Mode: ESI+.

spec = Spectrum(spectrumId=1, chargeState="1+", precursorMz=360.3077, ions={56.050: (178, "C3H6N+"), 57.034: 74, 57.070: (40, "C4H9+"), 68.050: 30, 71.086: (33, "C5H11+"), 81.070: (23, "C6H9+"), 85.101: (23, "C6H13+"), 86.060: (220, "C4H8NO+"), 92.037: 37, 95.085: (35, "C7H11+"), 104.070: (999, "C4H10NO2+"), 105.073: 52, 109.101: (29, "C8H13+"), 122.080: (869, "C4H12NO3+"), 123.084: 32, 342.297: (694, "C20H40NO3+ loss of H2O"), 343.301: 161})
ID: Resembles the [M+H]+ spectrum of Thr-C16:0 (CCCCCCCCCCCCCCCC(=O)NC(C(=O)O)C(C)O, m/z 358.2952); the precursor differs by +H2. That gives C20H41NO4 ([M+H]+). The formula is firmer than the structure. Eluted at 18.5 min.

spec = Spectrum(spectrumId=2, chargeState="1+", precursorMz=360.3075, ions={56.050: (204, "C3H6N+"), 57.034: 64, 57.070: (49, "C4H9+"), 85.101: (36, "C6H13+"), 86.060: (211, "C4H8NO+"), 95.085: (42, "C7H11+"), 104.070: (999, "C4H10NO2+"), 105.073: 41, 122.080: (891, "C4H12NO3+"), 123.084: 63, 342.297: (759, "C20H40NO3+ loss of H2O"), 343.301: 162})
ID: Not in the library, but it fragments like Thr-C16:0 (CCCCCCCCCCCCCCCC(=O)NC(C(=O)O)C(C)O) offset by +2.0157 = +H2. So [M+H]+ of C20H41NO4. The scaffold is a hypothesis. Eluted at 18.6 min.

spec = Spectrum(spectrumId=3, chargeState="1+", precursorMz=608.4684, ions={89.059: 234, 95.085: (73, "C7H11+"), 97.101: (50, "C7H13+"), 109.101: (51, "C8H13+"), 133.085: 42, 283.260: (999, "C18H35O2+"), 284.264: 174, 285.007: 91, 309.276: (603, "C20H37O2+"), 310.277: 66, 355.064: 57})
ID: C32H66NO9+; most likely C32H62O9 as [M+NH4]+. No structure assigned. (p = 0.96). Eluted at 18.6 min.
Chance of each structure for C32H62O9 [M+NH4]+: CCCCCCCCC=CCCCCCCCC(=O)OCCOCCOCCOCCOCCOCCOCCO (in silico) (19%); something else (81%)

spec = Spectrum(spectrumId=4, chargeState="1+", precursorMz=698.5870, ions={54.009: 55, 68.991: 57, 92.905: 69, 97.027: (71, "C5H5O2+"), 102.932: 73, 144.101: (153, "C7H14NO2+"), 236.148: (999, "C10H22NO5+"), 442.348: 147, 444.520: 81, 456.365: (107, "C26H50NO5+"), 457.364: 86, 460.361: (150, "C25H50NO6+"), 474.379: 526, 475.380: 124})
ID: Fragments are those of a DGTS or DGTA betaine lipid. Mass fits DGTS 31:0, C41H79NO7, as [M+H]+. Eluted at 18.6 min.

spec = Spectrum(spectrumId=5, chargeState="1+", precursorMz=360.3076, ions={56.050: (160, "C3H6N+"), 57.034: 137, 57.070: (287, "C4H9+"), 67.054: (34, "C5H7+"), 69.070: (49, "C5H9+"), 71.086: (259, "C5H11+"), 81.070: (115, "C6H9+"), 83.086: (59, "C6H11+"), 85.101: (177, "C6H13+"), 86.060: (198, "C4H8NO+"), 95.085: (169, "C7H11+"), 97.101: (55, "C7H13+"), 104.070: (999, "C4H10NO2+"), 109.101: (47, "C8H13+"), 111.116: (51, "C8H15+"), 122.080: (922, "C4H12NO3+"), 342.297: (615, "C20H40NO3+ loss of H2O"), 343.301: 163})
ID: Level 3: related to the [M+H]+ ion of a known compound, CCCCCCCCCCCCCCCC(=O)NC(CCO)C(=O)O, with +H2 (+2.0157 Da). That gives C20H41NO4 ([M+H]+). The link is tentative. Eluted at 18.8 min.

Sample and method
Organism or sample type: Theonella swinhoei
Acquired on: Q Exactive
Study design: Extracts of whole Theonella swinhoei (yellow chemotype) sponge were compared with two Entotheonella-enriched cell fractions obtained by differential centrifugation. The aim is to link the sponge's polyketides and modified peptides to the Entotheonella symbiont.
Strain: yellow chemotype
Project: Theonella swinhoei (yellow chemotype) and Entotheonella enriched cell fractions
